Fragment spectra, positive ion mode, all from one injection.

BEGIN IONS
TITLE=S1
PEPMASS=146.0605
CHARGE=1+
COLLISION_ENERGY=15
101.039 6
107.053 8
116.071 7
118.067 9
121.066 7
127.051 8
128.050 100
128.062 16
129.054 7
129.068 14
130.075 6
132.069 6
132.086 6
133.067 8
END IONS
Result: Composition C9H8NO+; not identified further. Confidence 0.97. RT = 2.7 min.
Peak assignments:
- 101.039 = C8H5+
- 118.067 = C8H8N+
- 128.050 = C9H6N+

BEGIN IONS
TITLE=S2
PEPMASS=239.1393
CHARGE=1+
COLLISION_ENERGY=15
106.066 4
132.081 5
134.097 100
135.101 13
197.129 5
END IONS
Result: C12H19N2O3+; most likely C12H18N2O3 as [M+H]+. No structure assigned. Likely class: Carboxylic acids and derivatives. Confidence 0.93. RT = 3.5 min.
Candidates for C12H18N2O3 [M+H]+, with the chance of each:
- 0.21 CC(=O)NC(CCCCn1cccc1)C(=O)O (in silico)
- 0.79 something else
Peak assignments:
- 106.066 = C7H8N+
- 132.081 = C9H10N+
- 134.097 = C9H12N+
- 197.129 = C10H17N2O2+

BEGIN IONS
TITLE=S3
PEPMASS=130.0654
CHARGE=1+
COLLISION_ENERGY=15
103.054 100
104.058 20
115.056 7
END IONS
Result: Composition C9H8N+; not identified further. Confidence 1.00. RT = 3.9 min.
Peak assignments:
- 103.054 = C8H7+

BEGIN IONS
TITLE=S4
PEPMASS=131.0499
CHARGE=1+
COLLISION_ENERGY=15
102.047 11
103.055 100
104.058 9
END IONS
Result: Composition C9H7O+; not identified further. Confidence 0.99. RT = 3.9 min.
Candidates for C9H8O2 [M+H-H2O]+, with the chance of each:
- 0.20 Cinnamic acid, O=C(O)C=Cc1ccccc1
- 0.80 something else
Peak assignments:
- 103.055 = C8H7+

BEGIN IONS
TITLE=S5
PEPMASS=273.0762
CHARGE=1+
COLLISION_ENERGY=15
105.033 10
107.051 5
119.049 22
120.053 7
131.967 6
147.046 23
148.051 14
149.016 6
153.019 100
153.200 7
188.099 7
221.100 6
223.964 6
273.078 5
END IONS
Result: Composition C15H13O5+; not identified further. Confidence 1.00. RT = 4.1 min.
Candidates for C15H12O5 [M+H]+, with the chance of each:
- 0.18 Naringenin chalcone, O=C(C=Cc1ccc(O)cc1)c1c(O)cc(O)cc1O
- 0.08 naringenin, O=C1CC(c2ccc(O)cc2)Oc2cc(O)cc(O)c21
- 0.74 something else
Peak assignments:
- 105.033 = C7H5O+
- 119.049 = C8H7O+
- 153.019 = C7H5O4+
- 273.078 = precursor

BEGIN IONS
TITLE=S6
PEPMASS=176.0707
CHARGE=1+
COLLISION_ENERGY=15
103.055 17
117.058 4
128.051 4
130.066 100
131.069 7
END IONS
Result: Composition C10H10NO2+; not identified further. Confidence 1.00. RT = 4.4 min.
Peak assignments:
- 103.055 = C8H7+
- 128.051 = C9H6N+
- 130.066 = C9H8N+

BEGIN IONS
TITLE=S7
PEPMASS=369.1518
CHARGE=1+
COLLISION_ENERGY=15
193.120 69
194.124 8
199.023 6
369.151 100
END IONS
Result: C16H26NaO8+; most likely C16H26O8 as [M+Na]+. No structure assigned. Confidence 0.94. RT = 4.5 min.
Peak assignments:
- 193.120 = C10H18NaO2+
- 369.151 = precursor

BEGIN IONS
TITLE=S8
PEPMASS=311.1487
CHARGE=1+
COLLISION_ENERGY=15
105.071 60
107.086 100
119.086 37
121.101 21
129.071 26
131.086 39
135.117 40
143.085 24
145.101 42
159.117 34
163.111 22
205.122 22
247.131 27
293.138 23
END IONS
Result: C16H23O6+; most likely C16H22O6 as [M+H]+. No structure assigned. Confidence 0.89. RT = 4.5 min.
Peak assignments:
- 105.071 = C8H9+
- 107.086 = C8H11+
- 119.086 = C9H11+
- 121.101 = C9H13+
- 129.071 = C10H9+
- 131.086 = C10H11+
- 135.117 = C10H15+
- 143.085 = C11H11+
- 145.101 = C11H13+
- 159.117 = C12H15+
- 163.111 = C11H15O+
- 205.122 = C13H17O2+
- 293.138 = C16H21O5+

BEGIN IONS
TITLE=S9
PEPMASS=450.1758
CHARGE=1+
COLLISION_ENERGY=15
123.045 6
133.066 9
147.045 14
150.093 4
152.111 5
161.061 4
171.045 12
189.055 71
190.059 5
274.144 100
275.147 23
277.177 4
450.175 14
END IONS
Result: C22H28NO9+; most likely C22H27NO9 as [M+H]+. No structure assigned. Confidence 0.96. RT = 5.3 min.
Candidates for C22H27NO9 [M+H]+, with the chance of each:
- 0.17 O=C(O)C1OC(Oc2cc(C=CC=CC(=O)N3CCCCC3)ccc2O)C(O)C(O)C1O
- 0.06 O=C(O)C1OC(Oc2ccc(C=CC=CC(=O)N3CCCCC3)cc2O)C(O)C(O)C1O (in silico)
- 0.77 something else
Peak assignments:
- 123.045 = C7H7O2+
- 133.066 = C9H9O+
- 147.045 = C9H7O2+
- 161.061 = C10H9O2+
- 171.045 = C11H7O2+
- 189.055 = C11H9O3+
- 274.144 = C16H20NO3+
- 450.175 = precursor

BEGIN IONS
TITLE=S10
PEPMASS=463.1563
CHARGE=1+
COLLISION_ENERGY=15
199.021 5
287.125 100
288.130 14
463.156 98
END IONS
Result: C21H28NaO10+; most likely C21H28O10 as [M+Na]+. No structure assigned. Confidence 0.95. RT = 5.6 min.
Candidates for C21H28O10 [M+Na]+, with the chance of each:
- 0.44 gamma-CEHC glucuronide, Cc1c(OC2OC(C(=O)O)C(O)C(O)C2O)cc2c(c1C)OC(C)(CCC(=O)O)CC2
- 0.56 something else
Peak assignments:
- 199.021 = C6H8NaO6+
- 287.125 = C15H20NaO4+
- 463.156 = precursor

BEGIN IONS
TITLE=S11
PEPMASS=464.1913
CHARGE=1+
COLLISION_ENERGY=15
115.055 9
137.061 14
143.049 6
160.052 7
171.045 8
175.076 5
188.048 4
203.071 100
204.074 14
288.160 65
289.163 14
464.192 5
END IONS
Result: C23H30NO9+; most likely C23H29NO9 as [M+H]+. No structure assigned. Confidence 0.95. RT = 6.0 min.
Candidates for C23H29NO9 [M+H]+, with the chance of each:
- 0.21 COc1cc(C=CC=CC(=O)N2CCCCC2)ccc1OC1OC(C(=O)O)C(O)C(O)C1O (in silico)
- 0.03 COc1ccc(C=CC=CC(=O)N2CCCCC2)cc1OC1OC(C(=O)O)C(O)C(O)C1O (in silico)
- 0.76 something else
Peak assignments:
- 115.055 = C9H7+
- 137.061 = C8H9O2+
- 143.049 = C10H7O+
- 171.045 = C11H7O2+
- 175.076 = C11H11O2+
- 203.071 = C12H11O3+
- 288.160 = C17H22NO3+
- 464.192 = precursor

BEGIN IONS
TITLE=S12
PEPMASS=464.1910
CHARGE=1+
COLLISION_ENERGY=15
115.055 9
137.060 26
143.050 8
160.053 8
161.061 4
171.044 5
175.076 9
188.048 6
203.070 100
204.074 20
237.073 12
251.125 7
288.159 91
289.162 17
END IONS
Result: C23H30NO9+; most likely C23H29NO9 as [M+H]+. No structure assigned. Likely class: Organooxygen compounds. Confidence 0.95. RT = 6.2 min.
Candidates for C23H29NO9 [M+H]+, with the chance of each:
- 0.21 COc1cc(C=CC=CC(=O)N2CCCCC2)ccc1OC1OC(C(=O)O)C(O)C(O)C1O (in silico)
- 0.03 COc1ccc(C=CC=CC(=O)N2CCCCC2)cc1OC1OC(C(=O)O)C(O)C(O)C1O (in silico)
- 0.76 something else
Peak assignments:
- 115.055 = C9H7+
- 137.060 = C8H9O2+
- 143.050 = C10H7O+
- 161.061 = C10H9O2+
- 171.044 = C11H7O2+
- 175.076 = C11H11O2+
- 203.070 = C12H11O3+
- 288.159 = C17H22NO3+

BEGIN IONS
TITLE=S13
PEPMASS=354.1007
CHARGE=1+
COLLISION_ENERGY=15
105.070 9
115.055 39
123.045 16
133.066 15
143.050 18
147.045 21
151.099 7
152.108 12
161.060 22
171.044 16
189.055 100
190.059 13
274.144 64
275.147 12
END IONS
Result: C16H20NO6S+; most likely C16H19NO6S as [M+H]+. No structure assigned. Confidence 0.98. RT = 6.4 min.
Candidates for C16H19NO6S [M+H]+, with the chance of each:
- 0.08 O=C(C=CC=Cc1ccc(O)c(OS(=O)(=O)O)c1)N1CCCCC1 (in silico)
- 0.07 O=C(C=CC=Cc1ccc(OS(=O)(=O)O)c(O)c1)N1CCCCC1 (in silico)
- 0.85 something else
Peak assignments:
- 105.070 = C8H9+
- 115.055 = C9H7+
- 123.045 = C7H7O2+
- 133.066 = C9H9O+
- 143.050 = C10H7O+
- 147.045 = C9H7O2+
- 152.108 = C9H14NO+
- 161.060 = C10H9O2+
- 171.044 = C11H7O2+
- 189.055 = C11H9O3+
- 274.144 = C16H20NO3+

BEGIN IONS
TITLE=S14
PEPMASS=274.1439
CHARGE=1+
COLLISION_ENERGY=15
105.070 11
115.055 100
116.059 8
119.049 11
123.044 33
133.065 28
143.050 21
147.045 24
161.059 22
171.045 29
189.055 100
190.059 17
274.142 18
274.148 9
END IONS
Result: Composition C16H20NO3+; not identified further. Confidence 1.00. RT = 6.4 min.
Peak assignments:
- 105.070 = C8H9+
- 115.055 = C9H7+
- 119.049 = C8H7O+
- 123.044 = C7H7O2+
- 133.065 = C9H9O+
- 143.050 = C10H7O+
- 147.045 = C9H7O2+
- 161.059 = C10H9O2+
- 171.045 = C11H7O2+
- 189.055 = C11H9O3+
- 274.142 = precursor

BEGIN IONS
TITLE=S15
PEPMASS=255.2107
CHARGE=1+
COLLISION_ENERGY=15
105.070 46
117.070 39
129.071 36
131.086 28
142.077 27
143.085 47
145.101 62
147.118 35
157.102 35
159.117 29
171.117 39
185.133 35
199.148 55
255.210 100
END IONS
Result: Composition C19H27+; not identified further. Confidence 0.97. RT = 7.1 min.
Peak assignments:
- 105.070 = C8H9+
- 117.070 = C9H9+
- 129.071 = C10H9+
- 131.086 = C10H11+
- 143.085 = C11H11+
- 145.101 = C11H13+
- 147.118 = C11H15+
- 157.102 = C12H13+
- 159.117 = C12H15+
- 171.117 = C13H15+
- 185.133 = C14H17+
- 199.148 = C15H19+
- 255.210 = precursor

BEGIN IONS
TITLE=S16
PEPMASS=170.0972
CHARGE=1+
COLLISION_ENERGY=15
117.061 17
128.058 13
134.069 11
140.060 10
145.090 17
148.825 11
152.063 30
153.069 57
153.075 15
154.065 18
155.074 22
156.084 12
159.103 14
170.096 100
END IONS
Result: Composition C12H12N+; not identified further. Confidence 0.91. RT = 11.3 min.
Peak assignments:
- 153.069 = C12H9+
- 154.065 = C11H8N+
- 170.096 = precursor

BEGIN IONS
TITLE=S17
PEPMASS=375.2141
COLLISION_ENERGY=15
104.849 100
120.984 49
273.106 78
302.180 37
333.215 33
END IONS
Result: No confident match or formula. RT = 11.7 min

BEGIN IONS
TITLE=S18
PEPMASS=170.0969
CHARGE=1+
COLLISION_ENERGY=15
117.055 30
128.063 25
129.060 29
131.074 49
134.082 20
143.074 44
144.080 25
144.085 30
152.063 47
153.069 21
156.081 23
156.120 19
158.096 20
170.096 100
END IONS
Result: Best ion formula, uncertain: C12H12N+. Confidence 0.69. RT = 12.2 min.
Peak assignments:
- 144.080 = C10H10N+
- 153.069 = C12H9+
- 156.081 = C11H10N+
- 170.096 = precursor

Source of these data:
Mass spectrometer: Waters SYNAPT G2-S
